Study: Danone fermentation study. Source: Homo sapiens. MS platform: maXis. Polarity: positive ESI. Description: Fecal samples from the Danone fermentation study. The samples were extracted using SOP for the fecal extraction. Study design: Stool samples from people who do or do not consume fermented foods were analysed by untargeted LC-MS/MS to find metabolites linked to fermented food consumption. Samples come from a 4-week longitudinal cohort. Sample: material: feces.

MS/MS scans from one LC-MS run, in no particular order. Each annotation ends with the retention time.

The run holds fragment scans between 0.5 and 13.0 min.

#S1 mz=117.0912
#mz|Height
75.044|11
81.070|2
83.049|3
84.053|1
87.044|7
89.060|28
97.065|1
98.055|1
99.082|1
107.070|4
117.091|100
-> C6H13O2+; most likely C6H12O2 as [M+H]+. No structure assigned. Likely class: Fatty Acyls. (p = 0.99). tR 3.3 min.
Peak formulas, by exact mass: 117.091 C6H13O2+ (precursor); 89.060 C4H9O2+; 87.044 C4H7O2+; 83.049 C5H7O+; 81.070 C6H9+; 75.044 C3H7O2+
Possible structures for C6H12O2 [M+H]+ (probability): hexanoate, CCCCCC(=O)O 37%; 4-Methylvaleric acid, CC(C)CCC(=O)O 7%; 2-Methylvaleric Acid, CCCC(C)C(=O)O 4%; 2,2-dimethylbutyric acid, CCC(C)(C)C(=O)O 3%; 2-ethylbutyric acid, CCC(CC)C(=O)O 3%; none of these 46%

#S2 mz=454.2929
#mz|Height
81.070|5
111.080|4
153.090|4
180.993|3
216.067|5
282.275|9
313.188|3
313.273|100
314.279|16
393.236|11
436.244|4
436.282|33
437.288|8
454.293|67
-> [M+H]+ of LPE 16:0, C21H44NO7P (rule-based lipid annotation). tR 5.7 min.
Peak formulas, by exact mass: 454.293 C21H45NO7P+ (precursor); 436.282 C21H43NO6P+; 313.273 C19H37O3+; 81.070 C6H9+

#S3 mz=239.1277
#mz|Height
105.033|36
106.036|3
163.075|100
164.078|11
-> C13H19O4+; most likely C13H18O4 as [M+H]+. No structure assigned. (p = 1.00). tR 3.9 min.
Peak formulas, by exact mass: 163.075 C10H11O2+; 105.033 C7H5O+
Possible structures for C13H18O4 [M+H]+ (probability): 1-(2-hydroxypropoxy)propan-2-yl benzoate, CC(O)COCC(C)OC(=O)c1ccccc1 30%; 3-(3-hydroxypropoxy)propyl benzoate, O=C(OCCCOCCCO)c1ccccc1 12%; 2-(2-hydroxypropoxy)propyl benzoate, CC(O)COC(C)COC(=O)c1ccccc1 6%; 1-(1-hydroxypropan-2-yloxy)propan-2-yl benzoate, CC(CO)OCC(C)OC(=O)c1ccccc1 6%; 2-(1-hydroxypropan-2-yloxy)propyl benzoate, CC(CO)OC(C)COC(=O)c1ccccc1 3%; none of these 43%

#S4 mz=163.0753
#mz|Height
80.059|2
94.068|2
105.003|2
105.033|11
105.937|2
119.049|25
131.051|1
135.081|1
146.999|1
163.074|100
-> C10H11O2+; most likely C10H10O2 as [M+H]+. No structure assigned. (p = 0.91). tR 5.6 min.
Peak formulas, by exact mass: 163.074 C10H11O2+ (precursor); 135.081 C9H11O+; 119.049 C8H7O+; 105.033 C7H5O+
Possible structures for C10H10O2 [M+H]+ (probability): spiro[1,3-dioxolane-2,2'-1H-pentalene], C1=CC2=CC3(CC2=C1)OCCO3 7%; CC1OC1C=CC#CC=CC=O (in silico) 7%; COc1cc2c(cc1O)CC=C2 (in silico) 3%; none of these 83%

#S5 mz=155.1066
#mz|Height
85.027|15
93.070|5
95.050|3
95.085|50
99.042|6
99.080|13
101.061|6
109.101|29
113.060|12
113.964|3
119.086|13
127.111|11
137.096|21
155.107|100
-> Ion formula C9H15O2+; adduct and structure open. (p = 1.00). tR 3.4 min.
Peak formulas, by exact mass: 155.107 C9H15O2+ (precursor); 137.096 C9H13O+; 127.111 C8H15O+; 119.086 C9H11+; 113.060 C6H9O2+; 109.101 C8H13+; 99.080 C6H11O+; 95.085 C7H11+; 95.050 C6H7O+; 93.070 C7H9+

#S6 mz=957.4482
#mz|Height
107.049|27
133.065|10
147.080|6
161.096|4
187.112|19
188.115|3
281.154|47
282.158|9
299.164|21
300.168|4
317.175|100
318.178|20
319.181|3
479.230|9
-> Ion formula C50H69O18+; adduct and structure open. (p = 0.94). tR 3.0 min.
Peak formulas, by exact mass: 479.230 C25H35O9+; 317.175 C19H25O4+; 299.164 C19H23O3+; 281.154 C19H21O2+; 187.112 C13H15O+; 147.080 C10H11O+; 133.065 C9H9O+; 107.049 C7H7O+
Possible structures for C25H34O9 [2M+H]+ (probability): OCC1OC(OC(CCc2ccc(O)cc2)CC(O)CCc2ccc(O)cc2)C(O)C(O)C1O 30%; none of these 70%

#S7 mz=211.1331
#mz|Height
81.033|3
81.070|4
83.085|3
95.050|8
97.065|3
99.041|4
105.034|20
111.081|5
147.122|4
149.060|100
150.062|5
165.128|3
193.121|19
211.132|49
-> C12H19O3+; most likely C12H18O3 as [M+H]+. No structure assigned. (p = 0.91). tR 4.3 min.
Peak formulas, by exact mass: 211.132 C12H19O3+ (precursor); 193.121 C12H17O2+; 149.060 C9H9O2+; 111.081 C7H11O+; 105.034 C7H5O+

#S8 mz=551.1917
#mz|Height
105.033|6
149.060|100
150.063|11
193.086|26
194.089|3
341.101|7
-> C30H31O10+; most likely C30H30O10 as [M+H]+. No structure assigned. Likely class: Benzene and substituted derivatives. (p = 0.98). tR 5.9 min.
Peak formulas, by exact mass: 341.101 C19H17O6+; 193.086 C11H13O3+; 149.060 C9H9O2+; 105.033 C7H5O+
Possible structures for C30H30O10 [M+H]+ (probability): O=C(OCCOCCOC(=O)c1ccccc1C(=O)OCCOCCOC(=O)c1ccccc1)c1ccccc1 (in silico) 22%; none of these 78%

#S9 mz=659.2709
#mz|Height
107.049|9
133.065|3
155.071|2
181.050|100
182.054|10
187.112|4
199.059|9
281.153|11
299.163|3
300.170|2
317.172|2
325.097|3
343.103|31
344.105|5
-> Ion formula C34H43O13+; adduct and structure open. (p = 0.91). tR 3.5 min.
Peak formulas, by exact mass: 343.103 C15H19O9+; 281.153 C19H21O2+; 187.112 C13H15O+; 181.050 C9H9O4+; 107.049 C7H7O+

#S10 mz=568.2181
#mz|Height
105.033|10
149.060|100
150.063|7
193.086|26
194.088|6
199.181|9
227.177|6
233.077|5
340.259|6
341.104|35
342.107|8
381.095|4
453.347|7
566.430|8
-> C30H34NO10+; most likely C30H30O10 as [M+NH4]+. No structure assigned. Likely class: Benzene and substituted derivatives. (p = 0.98). tR 5.9 min.
Peak formulas, by exact mass: 341.104 C19H17O6+; 193.086 C11H13O3+; 149.060 C9H9O2+; 105.033 C7H5O+
Possible structures for C30H30O10 [M+NH4]+ (probability): O=C(OCCOCCOC(=O)c1ccccc1C(=O)OCCOCCOC(=O)c1ccccc1)c1ccccc1 (in silico) 15%; O=C(OCCOCCOC(=O)c1ccc(C(=O)OCCOCCOC(=O)c2ccccc2)cc1)c1ccccc1 (in silico) 6%; none of these 79%

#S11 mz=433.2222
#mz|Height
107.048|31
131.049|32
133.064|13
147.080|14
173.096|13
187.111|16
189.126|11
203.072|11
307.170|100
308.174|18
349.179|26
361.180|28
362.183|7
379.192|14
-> C24H33O7+; most likely C24H32O7 as [M+H]+. No structure assigned. (p = 0.99). tR 3.5 min.
Peak formulas, by exact mass: 379.192 C24H27O4+; 361.180 C24H25O3+; 349.179 C23H25O3+; 307.170 C21H23O2+; 173.096 C12H13O+; 147.080 C10H11O+; 133.064 C9H9O+; 131.049 C9H7O+; 107.048 C7H7O+

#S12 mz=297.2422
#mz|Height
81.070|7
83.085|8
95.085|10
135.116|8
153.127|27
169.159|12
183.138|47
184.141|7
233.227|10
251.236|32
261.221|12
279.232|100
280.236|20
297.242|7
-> Ion formula C18H33O3+; adduct and structure open. (p = 1.00). tR 6.3 min.
Peak formulas, by exact mass: 297.242 C18H33O3+ (precursor); 279.232 C18H31O2+; 261.221 C18H29O+; 251.236 C17H31O+; 233.227 C17H29+; 183.138 C11H19O2+; 169.159 C11H21O+; 153.127 C10H17O+; 135.116 C10H15+; 95.085 C7H11+; 83.085 C6H11+; 81.070 C6H9+

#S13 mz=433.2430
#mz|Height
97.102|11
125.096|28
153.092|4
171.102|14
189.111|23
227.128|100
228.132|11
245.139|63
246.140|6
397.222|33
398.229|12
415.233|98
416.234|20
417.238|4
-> Ion formula probably C21H37O9+. tR 4.2 min.
Peak formulas, by exact mass: 415.233 C21H35O8+; 398.229 C21H34O7+•; 397.222 C21H33O7+; 245.139 C12H21O5+; 227.128 C12H19O4+; 171.102 C9H15O3+; 125.096 C8H13O+; 97.102 C7H13+

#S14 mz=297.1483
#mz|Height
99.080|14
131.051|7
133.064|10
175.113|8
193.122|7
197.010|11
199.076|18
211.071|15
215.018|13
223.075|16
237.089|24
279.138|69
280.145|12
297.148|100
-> Ion formula C19H21O3+; adduct and structure open. (p = 0.99). tR 3.2 min.
Peak formulas, by exact mass: 297.148 C19H21O3+ (precursor); 280.145 C19H20O2+•; 279.138 C19H19O2+; 223.075 C15H11O2+; 199.076 C13H11O2+; 193.122 C12H17O2+; 99.080 C6H11O+
Possible structures for C19H20O3 [M+H]+ (probability): Cryptotanshinone, CC1COC2=C1C(=O)C(=O)c1c2ccc2c1CCCC2(C)C 26%; none of these 74%

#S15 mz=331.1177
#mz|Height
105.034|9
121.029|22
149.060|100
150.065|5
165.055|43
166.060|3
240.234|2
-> C18H19O6+; most likely C18H18O6 as [M+H]+. No structure assigned. Likely class: Benzene and substituted derivatives. (p = 0.98). tR 4.5 min.
Peak formulas, by exact mass: 165.055 C9H9O3+; 149.060 C9H9O2+; 121.029 C7H5O2+; 105.034 C7H5O+
Possible structures for C18H18O6 [M+H]+ (probability): O=C(OCCOCCOC(=O)c1ccc(O)cc1)c1ccccc1 (in silico) 17%; O=C(OCCOCCOC(=O)c1ccccc1O)c1ccccc1 (in silico) 6%; none of these 77%

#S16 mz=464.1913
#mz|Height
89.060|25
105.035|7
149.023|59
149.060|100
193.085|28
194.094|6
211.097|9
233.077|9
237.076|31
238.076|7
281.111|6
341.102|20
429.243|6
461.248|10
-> C23H30NO9+; most likely C23H26O9 as [M+NH4]+. No structure assigned. (p = 0.94). tR 4.4 min.
Peak formulas, by exact mass: 237.076 C12H13O5+; 211.097 C11H15O4+; 193.085 C11H13O3+; 149.060 C9H9O2+; 149.023 C8H5O3+; 89.060 C4H9O2+
Possible structures for C23H26O9 [M+NH4]+ (probability): O=C(OCCOCCOC(=O)c1ccccc1C(=O)OCCOCCO)c1ccccc1 (in silico) 23%; none of these 77%

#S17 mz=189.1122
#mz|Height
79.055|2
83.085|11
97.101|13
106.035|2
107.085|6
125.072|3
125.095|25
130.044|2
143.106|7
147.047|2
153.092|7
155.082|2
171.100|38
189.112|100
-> Level 2: Azelaic acid | C9H16O4 | [M+H]+ | OC(=O)CCCCCCCC(=O)O. (Fatty Acyls). tR 3.0 min.
Peak formulas, by exact mass: 189.112 C9H17O4+ (precursor); 143.106 C8H15O2+; 125.095 C8H13O+; 107.085 C8H11+; 97.101 C7H13+; 83.085 C6H11+

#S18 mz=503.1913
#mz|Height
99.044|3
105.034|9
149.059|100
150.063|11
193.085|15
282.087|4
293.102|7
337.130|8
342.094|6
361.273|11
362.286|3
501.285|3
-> C26H31O10+; most likely C26H30O10 as [M+H]+. No structure assigned. (p = 0.96). tR 5.4 min.
Peak formulas, by exact mass: 293.102 C15H17O6+; 193.085 C11H13O3+; 149.059 C9H9O2+; 105.034 C7H5O+
Possible structures for C26H30O10 [M+H]+ (probability): O=C(CCC(=O)OCCOCCOC(=O)c1ccccc1)OCCOCCOC(=O)c1ccccc1 (in silico) 22%; none of these 78%

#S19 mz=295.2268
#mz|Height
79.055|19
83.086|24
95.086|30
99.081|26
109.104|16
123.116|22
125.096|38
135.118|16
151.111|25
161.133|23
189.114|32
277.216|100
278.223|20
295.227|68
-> Ion formula C18H31O3+; adduct and structure open. (p = 1.00). tR 5.2 min.
Peak formulas, by exact mass: 295.227 C18H31O3+ (precursor); 278.223 C18H30O2+•; 277.216 C18H29O2+; 161.133 C12H17+; 151.111 C10H15O+; 135.118 C10H15+; 125.096 C8H13O+; 123.116 C9H15+; 99.081 C6H11O+; 95.086 C7H11+; 83.086 C6H11+; 79.055 C6H7+

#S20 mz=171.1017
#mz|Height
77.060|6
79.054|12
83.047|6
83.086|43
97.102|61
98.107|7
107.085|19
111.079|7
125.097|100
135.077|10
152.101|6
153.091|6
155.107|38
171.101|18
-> Ion formula C9H15O3+; adduct and structure open. (p = 1.00). tR 3.0 min.
Peak formulas, by exact mass: 171.101 C9H15O3+ (precursor); 153.091 C9H13O2+; 125.097 C8H13O+; 107.085 C8H11+; 97.102 C7H13+; 83.086 C6H11+; 79.054 C6H7+; 77.060 C3H9O2+

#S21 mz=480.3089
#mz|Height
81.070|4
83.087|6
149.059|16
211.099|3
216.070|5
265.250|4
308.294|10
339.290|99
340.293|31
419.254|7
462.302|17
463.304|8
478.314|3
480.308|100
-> LPE 18:1, C23H46NO7P, [M+H]+; lysophosphatidylethanolamine by its class-specific fragments. tR 5.8 min.
Peak formulas, by exact mass: 480.308 C23H47NO7P+ (precursor); 419.254 C21H40O6P+; 339.290 C21H39O3+; 308.294 C20H38NO+; 149.059 C9H9O2+

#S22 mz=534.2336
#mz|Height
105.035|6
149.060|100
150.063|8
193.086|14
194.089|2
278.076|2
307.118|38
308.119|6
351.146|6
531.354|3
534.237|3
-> C27H36NO10+; most likely C27H32O10 as [M+NH4]+. No structure assigned. Likely class: Benzene and substituted derivatives. (p = 0.97). tR 5.7 min.
Peak formulas, by exact mass: 534.237 C27H36NO10+ (precursor); 307.118 C16H19O6+; 193.086 C11H13O3+; 149.060 C9H9O2+; 105.035 C7H5O+
Possible structures for C27H32O10 [M+NH4]+ (probability): O=C(CCCC(=O)OCCOCCOC(=O)c1ccccc1)OCCOCCOC(=O)c1ccccc1 (in silico) 20%; none of these 80%

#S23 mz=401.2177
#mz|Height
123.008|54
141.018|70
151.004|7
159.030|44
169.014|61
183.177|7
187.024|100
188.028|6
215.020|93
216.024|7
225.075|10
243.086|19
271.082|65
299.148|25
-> C20H33O8+; most likely C20H32O8 as [M+H]+. No structure assigned. Likely class: Carboxylic acids and derivatives. (p = 0.96). tR 6.2 min.
Peak formulas, by exact mass: 299.148 C15H23O6+; 271.082 C12H15O7+; 243.086 C11H15O6+; 225.075 C11H13O5+; 215.020 C8H7O7+; 187.024 C7H7O6+; 169.014 C7H5O5+; 159.030 C6H7O5+; 141.018 C6H5O4+

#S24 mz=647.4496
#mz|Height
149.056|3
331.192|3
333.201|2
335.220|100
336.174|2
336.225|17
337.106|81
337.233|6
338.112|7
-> Ion formula C36H64NaO8+; adduct and structure open. (p = 0.98). tR 5.1 min.
Peak formulas, by exact mass: 335.220 C18H32NaO4+

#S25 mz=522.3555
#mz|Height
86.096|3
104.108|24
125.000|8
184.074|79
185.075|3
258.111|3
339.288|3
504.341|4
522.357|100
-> Fragments are those of a lysophosphatidylcholine. Mass fits LPC 18:1, C26H52NO7P, as [M+H]+. tR 5.9 min.
Peak formulas, by exact mass: 522.357 C26H53NO7P+ (precursor); 184.074 C5H15NO4P+; 125.000 C2H6O4P+; 104.108 C5H14NO+

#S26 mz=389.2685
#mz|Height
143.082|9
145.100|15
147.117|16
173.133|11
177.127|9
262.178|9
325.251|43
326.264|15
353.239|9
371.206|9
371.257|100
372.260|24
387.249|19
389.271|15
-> Ion formula C24H37O4+; adduct and structure open. (p = 0.94). tR 5.0 min.
Peak formulas, by exact mass: 389.271 C24H37O4+ (precursor); 371.257 C24H35O3+; 177.127 C12H17O+; 173.133 C13H17+; 147.117 C11H15+; 145.100 C11H13+
Possible structures for C24H36O4 [M+H]+ (probability): 3,12-Diketocholanic acid, CC(CCC(=O)O)C1CCC2C3CCC4CC(=O)CCC4(C)C3CC(=O)C12C 11%; 3alpha-Hydroxy-12-oxo-5beta-chol-8-en-24-oic Acid, CC(CCC(=O)O)C1CCC2C3=C(CC(=O)C21C)C1(C)CCC(O)CC1CC3 4%; 7,12-Dioxo-5beta-cholan-24-oic acid, CC(CCC(=O)O)C1CCC2C3C(=O)CC4CCCCC4(C)C3CC(=O)C12C 3%; none of these 82%

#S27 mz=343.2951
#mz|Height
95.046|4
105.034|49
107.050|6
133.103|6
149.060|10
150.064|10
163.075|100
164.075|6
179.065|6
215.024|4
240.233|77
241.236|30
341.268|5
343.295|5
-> Ion formula C19H39N2O3+; adduct and structure open. (p = 0.99). tR 4.5 min.
Peak formulas, by exact mass: 343.295 C19H39N2O3+ (precursor); 240.233 C15H30NO+; 163.075 C10H11O2+; 149.060 C9H9O2+; 107.050 C7H7O+; 105.034 C7H5O+
